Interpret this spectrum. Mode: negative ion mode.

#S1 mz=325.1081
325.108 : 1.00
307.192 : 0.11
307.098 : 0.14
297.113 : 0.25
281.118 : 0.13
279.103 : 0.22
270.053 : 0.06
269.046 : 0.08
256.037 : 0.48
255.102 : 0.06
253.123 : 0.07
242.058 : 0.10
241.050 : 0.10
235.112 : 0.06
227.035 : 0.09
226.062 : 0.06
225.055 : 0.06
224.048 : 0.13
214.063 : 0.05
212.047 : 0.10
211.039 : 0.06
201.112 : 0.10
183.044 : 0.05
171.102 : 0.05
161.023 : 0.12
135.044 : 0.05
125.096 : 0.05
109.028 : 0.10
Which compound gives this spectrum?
Composition C19H17O5-; not identified further. Collision energy 27.5.
Assigned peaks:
224.048 = C14H8O3-•
225.055 = C14H9O3-
227.035 = C13H7O4-
235.112 = C17H15O-
241.050 = C14H9O4-
242.058 = C14H10O4-•
253.123 = C17H17O2-
255.102 = C16H15O3-
256.037 = C14H8O5-•
269.046 = C15H9O5-
270.053 = C15H10O5-•
279.103 = C18H15O3-
281.118 = C18H17O3-
297.113 = C18H17O4-
307.098 = C19H15O4-
325.108 = C19H17O5- precursor

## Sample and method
Source given for the study: Morus alba
MS platform: Q Exactive
Title: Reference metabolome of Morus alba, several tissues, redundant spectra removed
